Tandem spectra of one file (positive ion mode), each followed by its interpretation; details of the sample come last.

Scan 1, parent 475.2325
top, 50-100%: m/z 105.034 [C7H5O+]	133.101 [C10H13+]	137.096 [C9H13O+]	209.153 [C13H21O2+]
high, 15-50%: m/z 79.055 [C6H7+]	81.034 [C5H5O+]	81.070 [C6H9+]	105.070 [C8H9+]	107.086 [C8H11+]	121.101 [C9H13+]	149.132 [C11H17+]	151.112 [C10H15O+]	165.127 [C11H17O+]	191.143 [C13H19O+]
mid, 4-15%: m/z 69.034 [C4H5O+]	85.029 [C4H5O2+]	93.070 [C7H9+]	95.050 [C6H7O+]	109.065 [C7H9O+]	109.101 [C8H13+]	119.086 [C9H11+]	147.117 [C11H15+]
-> Composition C26H35O8+; not identified further. CE 27.5.

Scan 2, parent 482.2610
top, 50-100%: m/z 81.070 [C6H9+]	147.117 [C11H15+]	285.169 [C15H25O5+ loss of C6H15NO6]
high, 15-50%: m/z 67.055 [C5H7+]	69.071 [C5H9+]	79.055 [C6H7+]	85.029 [C4H5O2+]	91.055 [C7H7+]	93.070 [C7H9+]	95.086 [C7H11+]	105.034 [C7H5O+]	105.070 [C8H9+]	107.086 [C8H11+]	119.086 [C9H11+]	121.101 [C9H13+]	123.117 [C9H15+]	140.070	165.127 [C11H17O+]	168.065 [C8H10NO3+]	267.159
mid, 4-15%: m/z 81.034 [C5H5O+]	169.069
-> Composition C21H40NO11+; not identified further. CE 27.5.

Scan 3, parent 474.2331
top, 50-100%: m/z 69.034 [C4H5O+]	191.143 [C13H19O+]	209.153 [C13H21O2+]
high, 15-50%: m/z 85.029 [C4H5O2+]	95.086 [C7H11+]	105.034 [C7H5O+]	107.086 [C8H11+]	121.101 [C9H13+]	125.096 [C8H13O+]	135.080 [C9H11O+]	173.132 [C13H17+]
mid, 4-15%: m/z 81.034 [C5H5O+]	81.071 [C6H9+]	87.008 [C3H3O3+]	97.029 [C5H5O2+]	109.065 [C7H9O+]	127.039 [C6H7O3+]	135.117 [C10H15+]	145.101 [C11H13+]	149.096 [C10H13O+]	153.091 [C9H13O2+]	279.086
-> C22H36NO10+; most likely C22H32O10 as [M+NH4]+. No structure assigned. CE 27.5.

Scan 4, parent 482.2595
top, 50-100%: m/z 81.070 [C6H9+]	147.117 [C11H15+]	285.169 [C15H25O5+ loss of C6H15NO6]
high, 15-50%: m/z 67.055 [C5H7+]	105.070 [C8H9+]	119.086 [C9H11+]	121.101 [C9H13+]	123.117 [C9H15+]	165.127 [C11H17O+]	267.158
mid, 4-15%: m/z 55.055 [C4H7+]	57.034 [C3H5O+]	69.071 [C5H9+]	79.055 [C6H7+]	83.050 [C5H7O+]	83.086 [C6H11+]	85.029 [C4H5O2+]	91.055 [C7H7+]	93.070 [C7H9+]	95.086 [C7H11+]	97.065 [C6H9O+]	107.086 [C8H11+]
-> C21H40NO11+; most likely C21H36O11 as [M+NH4]+. No structure assigned. CE 27.5.

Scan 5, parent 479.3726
top, 50-100%: m/z 69.071 [C5H9+]	81.070 [C6H9+]	95.086 [C7H11+]	125.060 [C7H9O2+]	137.060 [C8H9O2+]
high, 15-50%: m/z 55.055 [C4H7+]	57.071 [C4H9+]	67.055 [C5H7+]	71.050 [C4H7O+]	83.086 [C6H11+]	97.101 [C7H13+]	99.044 [C5H7O2+]	109.065 [C7H9O+]	109.101 [C8H13+]	111.117 [C8H15+]	123.117 [C9H15+]	127.039 [C6H7O3+]	167.070 [C9H11O3+]
mid, 4-15%: m/z 71.086 [C5H11+]	79.055 [C6H7+]	93.070 [C7H9+]	107.086 [C8H11+]
-> Composition C29H51O5+; not identified further. CE 27.5.

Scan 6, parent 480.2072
top, 50-100%: m/z 85.029 [C4H5O2+]	166.050 [C8H8NO3+]
high, 15-50%: m/z 69.034 [C4H5O+]	97.029 [C5H5O2+]	121.065 [C8H9O+]	127.039 [C6H7O3+]	145.049 [C6H9O4+]	187.075 [C12H11O2+]
mid, 4-15%: m/z 57.034 [C3H5O+]	61.029 [C2H5O2+]	81.034 [C5H5O+]	91.039 [C3H7O3+]	109.029 [C6H5O2+]	121.029 [C7H5O2+]	138.055	139.039 [C7H7O3+]	159.080 [C11H11O+]	163.060 [C6H11O5+]	205.086 [C12H13O3+]	229.085 [C14H13O3+]	247.096 [C14H15O4+]	265.106
-> Composition C20H34NO12+; not identified further. CE 27.5.

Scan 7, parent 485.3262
top, 50-100%: m/z 437.304 [C29H41O3+ loss of CH4O2]
high, 15-50%: m/z 67.055 [C5H7+]	81.070 [C6H9+]	93.070 [C7H9+]	95.086 [C7H11+]	105.070 [C8H9+]	107.086 [C8H11+]	109.101 [C8H13+]	119.086 [C9H11+]	121.101 [C9H13+]	131.085 [C10H11+]	133.101 [C10H13+]	143.085 [C11H11+]	145.101 [C11H13+]	147.117 [C11H15+]	157.101 [C12H13+]	159.117 [C12H15+]	185.132 [C14H17+]	187.148 [C14H19+]	199.148 [C15H19+]	485.325 [C30H45O5+ precursor]
mid, 4-15%: m/z 91.055 [C7H7+]
-> Composition C30H45O5+; not identified further. CE 27.5.

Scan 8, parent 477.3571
top, 50-100%: m/z 69.071 [C5H9+]	81.070 [C6H9+]	95.086 [C7H11+]	137.060 [C8H9O2+]
high, 15-50%: m/z 55.055 [C4H7+]	57.071 [C4H9+]	67.055 [C5H7+]	79.055 [C6H7+]	83.086 [C6H11+]	93.070 [C7H9+]	97.102 [C7H13+]	99.044 [C5H7O2+]	105.070 [C8H9+]	107.086 [C8H11+]	109.065 [C7H9O+]	109.101 [C8H13+]	121.101 [C9H13+]	123.117 [C9H15+]	127.039 [C6H7O3+]	183.065 [C9H11O4+]	203.106 [C13H15O2+]	459.347 [C29H47O4+ loss of H2O]
-> Composition C29H49O5+; not identified further. CE 27.5.

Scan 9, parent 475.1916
top, 50-100%: m/z 85.029 [C4H5O2+]
high, 15-50%: m/z 61.029 [C2H5O2+]	69.034 [C4H5O+]	73.029 [C3H5O2+]	91.039 [C3H7O3+]	97.029 [C5H5O2+]	127.039 [C6H7O3+]	145.049 [C6H9O4+]	163.060 [C6H11O5+]
mid, 4-15%: m/z 57.034 [C3H5O+]	81.034 [C5H5O+]	99.044 [C5H7O2+]	109.029 [C6H5O2+]
low, 0-4%: m/z 69.045	70.066	71.050 [C4H7O+]	86.097	87.044 [C4H7O2+]	107.049 [C7H7O+]	115.039 [C5H7O3+]	158.060 [C10H8NO+]	296.112
-> Level 2: amygdalin | C20H27NO11 | [M+NH4]+ | N#CC(OC1OC(COC2OC(CO)C(O)C(O)C2O)C(O)C(O)C1O)c1ccccc1 Isomers are not excluded. CE 27.5.

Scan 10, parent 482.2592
top, 50-100%: m/z 81.070 [C6H9+]	147.117 [C11H15+]	285.169 [C15H25O5+ loss of C6H15NO6]
high, 15-50%: m/z 67.055 [C5H7+]	91.055 [C7H7+]	95.086 [C7H11+]	105.070 [C8H9+]	119.086 [C9H11+]	121.101 [C9H13+]	123.117 [C9H15+]	165.127 [C11H17O+]	267.159
mid, 4-15%: m/z 55.055 [C4H7+]	57.034 [C3H5O+]	69.071 [C5H9+]	79.055 [C6H7+]	83.050 [C5H7O+]	83.086 [C6H11+]	93.070 [C7H9+]	97.065 [C6H9O+]	107.086 [C8H11+]	229.143 [C12H21O4+]
-> C21H40NO11+; most likely C21H36O11 as [M+NH4]+. No structure assigned. CE 27.5.

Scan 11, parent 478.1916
top, 50-100%: m/z 105.034 [C7H5O+]
high, 15-50%: m/z 249.075 [C13H13O5+]	267.086 [C13H15O6+]
mid, 4-15%: m/z 53.039 [C4H5+]	69.034 [C4H5O+]	79.055 [C6H7+]	81.034 [C5H5O+]	85.029 [C4H5O2+]	95.049 [C6H7O+]	97.029 [C5H5O2+]	109.029 [C6H5O2+]	123.044 [C7H7O2+]	127.039 [C6H7O3+]	148.075	164.070 [C9H10NO2+]
low, 0-4%: m/z 57.034	99.044	133.052	145.049	194.081	212.091
-> C20H32NO12+; most likely C20H28O12 as [M+NH4]+. No structure assigned. Class: Benzene and substituted derivatives. CE 27.5.

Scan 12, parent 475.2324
top, 50-100%: m/z 105.034 [C7H5O+]	151.112 [C10H15O+]	191.143 [C13H19O+]	209.153 [C13H21O2+]
high, 15-50%: m/z 69.071 [C5H9+]	81.070 [C6H9+]	93.070 [C7H9+]	95.086 [C7H11+]	107.086 [C8H11+]	109.101 [C8H13+]	121.101 [C9H13+]	149.133 [C11H17+]
mid, 4-15%: m/z 69.034 [C4H5O+]	79.055 [C6H7+]	83.050 [C5H7O+]	105.070 [C8H9+]	125.096 [C8H13O+]	133.101 [C10H13+]	135.080 [C9H11O+]	149.096 [C10H13O+]	163.148 [C12H19+]	173.132 [C13H17+]
-> Composition C26H35O8+; not identified further. CE 27.5.

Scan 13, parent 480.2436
top, 50-100%: m/z 95.086 [C7H11+]	161.132 [C12H17+]	179.143 [C12H19O+]	215.164 [C12H23O3+]
high, 15-50%: m/z 81.070 [C6H9+]	85.029 [C4H5O2+]	105.070 [C8H9+]	119.086 [C9H11+]	133.101 [C10H13+]	135.117 [C10H15+]
mid, 4-15%: m/z 69.034 [C4H5O+]	69.071 [C5H9+]	81.034 [C5H5O+]	83.086 [C6H11+]	87.008 [C3H3O3+]	91.054 [C7H7+]	93.070 [C7H9+]	97.065 [C6H9O+]	121.101 [C9H13+]	127.039 [C6H7O3+]	137.133 [C10H17+]	197.153 [C12H21O2+]
-> Tentative composition C21H38NO11+. CE 27.5.

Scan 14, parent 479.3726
top, 50-100%: m/z 69.071 [C5H9+]	81.070 [C6H9+]	95.086 [C7H11+]	125.060 [C7H9O2+]	137.060 [C8H9O2+]
high, 15-50%: m/z 55.055 [C4H7+]	57.071 [C4H9+]	67.055 [C5H7+]	71.050 [C4H7O+]	83.086 [C6H11+]	93.070 [C7H9+]	97.101 [C7H13+]	99.044 [C5H7O2+]	109.065 [C7H9O+]	109.101 [C8H13+]	111.117 [C8H15+]	123.117 [C9H15+]	127.039 [C6H7O3+]	167.070 [C9H11O3+]
mid, 4-15%: m/z 107.085 [C8H11+]	335.331 [C23H43O+ loss of C6H8O4]	461.362 [C29H49O4+ loss of H2O]
-> Composition C29H51O5+; not identified further. CE 27.5.

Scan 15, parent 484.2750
top, 50-100%: m/z 69.034 [C4H5O+]	81.070 [C6H9+]	85.029 [C4H5O2+]	97.029 [C5H5O2+]	137.132 [C10H17+]	155.143 [C10H19O+]	173.153 [C10H21O2+]
high, 15-50%: m/z 55.055 [C4H7+]	57.034 [C3H5O+]	69.071 [C5H9+]	73.065 [C4H9O+]	81.034 [C5H5O+]	87.045 [C4H7O2+]	93.070 [C7H9+]	95.086 [C7H11+]	105.034 [C7H5O+]	105.070 [C8H9+]	115.039 [C5H7O3+]	119.085 [C9H11+]	121.101 [C9H13+]	133.049 [C5H9O4+]	184.073 [C9H12O4+•]
-> C21H42NO11+; most likely C21H38O11 as [M+NH4]+. No structure assigned. CE 27.5.

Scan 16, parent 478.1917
top, 50-100%: m/z 145.028 [C9H5O2+]	177.054 [C10H9O3+]
high, 15-50%: m/z 117.034 [C8H5O+]
mid, 4-15%: m/z 149.060 [C9H9O2+]	339.107
low, 0-4%: m/z 69.034	81.034	85.029	89.039	109.029	134.036	135.044	321.096
-> C20H32NO12+; most likely C20H28O12 as [M+NH4]+. No structure assigned. CE 27.5.
Possible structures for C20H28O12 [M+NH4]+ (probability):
  COc1cc(C=CC(=O)OCC2OC(OCC(O)C(O)CO)C(O)C(O)C2O)ccc1O (in silico), p=19%
  not listed, p=81%

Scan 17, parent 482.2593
top, 50-100%: m/z 69.034 [C4H5O+]	81.070 [C6H9+]	85.029 [C4H5O2+]	87.044 [C4H7O2+]	93.070 [C7H9+]	97.029 [C5H5O2+]	107.086 [C8H11+]	115.039 [C5H7O3+]	133.049 [C5H9O4+]	135.117 [C10H15+]
high, 15-50%: m/z 57.034 [C3H5O+]	95.086 [C7H11+]	105.034 [C7H5O+]
mid, 4-15%: m/z 59.050 [C3H7O+]	71.050 [C4H7O+]	79.055 [C6H7+]	81.034 [C5H5O+]	85.065 [C5H9O+]	91.054 [C7H7+]	137.132 [C10H17+]	145.049 [C6H9O4+]	295.101
-> C21H40NO11+; most likely C21H36O11 as [M+NH4]+. No structure assigned. CE 27.5.

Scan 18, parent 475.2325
top, 50-100%: m/z 105.034 [C7H5O+]	165.127 [C11H17O+]	209.153 [C13H21O2+]
high, 15-50%: m/z 69.034 [C4H5O+]	81.034 [C5H5O+]	121.101 [C9H13+]	137.096 [C9H13O+]	151.112 [C10H15O+]
mid, 4-15%: m/z 79.055 [C6H7+]	85.029 [C4H5O2+]	95.049 [C6H7O+]	95.086 [C7H11+]	97.029 [C5H5O2+]	105.070 [C8H9+]	107.086 [C8H11+]	109.065 [C7H9O+]	119.085 [C9H11+]	123.044 [C7H7O2+]	123.081 [C8H11O+]	149.023 [C8H5O3+]	149.096 [C10H13O+]	149.133 [C11H17+]
-> Composition C26H35O8+; not identified further. CE 27.5.

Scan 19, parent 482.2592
top, 50-100%: m/z 69.071 [C5H9+]	85.029 [C4H5O2+]	111.117 [C8H15+]	129.127 [C8H17O+]
high, 15-50%: m/z 57.071 [C4H9+]	69.034 [C4H5O+]	73.065 [C4H9O+]	81.034 [C5H5O+]	87.008 [C3H3O3+]	89.060 [C4H9O2+]	97.029 [C5H5O2+]	105.018 [C3H5O4+]	109.029 [C6H5O2+]	127.039 [C6H7O3+]	145.049 [C6H9O4+]	217.180 [C12H25O3+]
mid, 4-15%: m/z 53.039 [C4H5+]	55.055 [C4H7+]	71.086 [C5H11+]	99.044 [C5H7O2+]	159.028 [C6H7O5+]	199.169 [C12H23O2+]
-> C21H40NO11+; most likely C21H36O11 as [M+NH4]+. No structure assigned. CE 27.5.

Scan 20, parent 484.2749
top, 50-100%: m/z 85.029 [C4H5O2+]
high, 15-50%: m/z 69.034 [C4H5O+]	97.029 [C5H5O2+]	127.039 [C6H7O3+]	145.049 [C6H9O4+]
mid, 4-15%: m/z 57.034 [C3H5O+]	61.029 [C2H5O2+]	69.071 [C5H9+]	71.050 [C4H7O+]	73.029 [C3H5O2+]	81.034 [C5H5O+]	81.070 [C6H9+]	83.086 [C6H11+]	91.039 [C3H7O3+]	99.044 [C5H7O2+]	105.034 [C7H5O+]	109.029 [C6H5O2+]	163.060 [C6H11O5+]
low, 0-4%: m/z 55.019	55.055	93.070	95.049
-> C21H42NO11+; most likely C21H38O11 as [M+NH4]+. No structure assigned. CE 27.5.

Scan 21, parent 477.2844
top, 50-100%: m/z 55.055 [C4H7+]	67.055 [C5H7+]	79.055 [C6H7+]	81.034 [C5H5O+]	81.070 [C6H9+]	91.055 [C7H7+]	267.158 [C15H23O4+]	459.273
high, 15-50%: m/z 83.086 [C6H11+]	93.070 [C7H9+]	95.049 [C6H7O+]	97.102 [C7H13+]	105.070 [C8H9+]	107.049 [C7H7O+]	107.086 [C8H11+]	119.086 [C9H11+]	121.065 [C8H9O+]	125.096 [C8H13O+]	129.070 [C10H9+]	193.122 [C12H17O2+]	385.236	477.286 [C27H41O7+ precursor]
-> Composition C27H41O7+; not identified further. CE 27.5.

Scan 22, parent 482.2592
top, 50-100%: m/z 69.071 [C5H9+]	85.029 [C4H5O2+]	111.117 [C8H15+]	127.039 [C6H7O3+]	129.127 [C8H17O+]
high, 15-50%: m/z 55.055 [C4H7+]	57.071 [C4H9+]	69.034 [C4H5O+]	71.086 [C5H11+]	73.065 [C4H9O+]	81.034 [C5H5O+]	87.008 [C3H3O3+]	89.060 [C4H9O2+]	97.029 [C5H5O2+]	99.044 [C5H7O2+]	105.019 [C3H5O4+]	109.029 [C6H5O2+]	145.050 [C6H9O4+]	217.180 [C12H25O3+]
mid, 4-15%: m/z 105.034 [C7H5O+]	159.028 [C6H7O5+]	199.169 [C12H23O2+]
-> C21H40NO11+; most likely C21H36O11 as [M+NH4]+. No structure assigned. CE 27.5.

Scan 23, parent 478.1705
top, 50-100%: m/z 105.034 [C7H5O+]
high, 15-50%: m/z 81.034 [C5H5O+]	249.075 [C13H13O5+]
mid, 4-15%: m/z 53.039 [C4H5+]	69.034 [C4H5O+]	79.055 [C6H7+]	85.029 [C4H5O2+]	95.049 [C6H7O+]	97.029 [C5H5O2+]	109.029 [C6H5O2+]	123.044 [C7H7O2+]	127.039 [C6H7O3+]	177.054 [C10H9O3+]	267.086 [C13H15O6+]
low, 0-4%: m/z 71.050	99.044	117.034	145.028	145.049
-> Composition C23H28NO10+; not identified further. CE 27.5.

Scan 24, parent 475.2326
top, 50-100%: m/z 69.034 [C4H5O+]	105.034 [C7H5O+]
high, 15-50%: m/z 107.086 [C8H11+]	125.096 [C8H13O+]	173.132 [C13H17+]	191.143 [C13H19O+]	209.153 [C13H21O2+]
mid, 4-15%: m/z 67.055 [C5H7+]	79.055 [C6H7+]	81.034 [C5H5O+]	81.070 [C6H9+]	85.029 [C4H5O2+]	93.070 [C7H9+]	95.049 [C6H7O+]	95.086 [C7H11+]	105.070 [C8H9+]	121.101 [C9H13+]	123.044 [C7H7O2+]	131.085 [C10H11+]	135.080 [C9H11O+]	149.096 [C10H13O+]	267.087 [C13H15O6+]
-> Composition C26H35O8+; not identified further. CE 27.5.

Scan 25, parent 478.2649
top, 50-100%: m/z 107.086 [C8H11+]	121.101 [C9H13+]	147.044 [C9H7O2+]	177.164 [C13H21+]
high, 15-50%: m/z 55.055 [C4H7+]	69.034 [C4H5O+]	69.071 [C5H9+]	81.034 [C5H5O+]	81.070 [C6H9+]	85.029 [C4H5O2+]	87.008 [C3H3O3+]	93.070 [C7H9+]	95.086 [C7H11+]	97.029 [C5H5O2+]	105.018 [C3H5O4+]	109.101 [C8H13+]	119.049 [C8H7O+]	127.039 [C6H7O3+]	135.117 [C10H15+]	195.174 [C13H23O+]	238.180 [C14H24NO2+]
mid, 4-15%: m/z 213.185 [C13H25O2+]
-> C22H40NO10+; most likely C22H36O10 as [M+NH4]+. No structure assigned. CE 27.5.

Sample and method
Source given for the study: Prunus persica
Mass spectrometer: Q Exactive
Dataset: Reference metabolome of Prunus persica, several tissues, redundant spectra removed
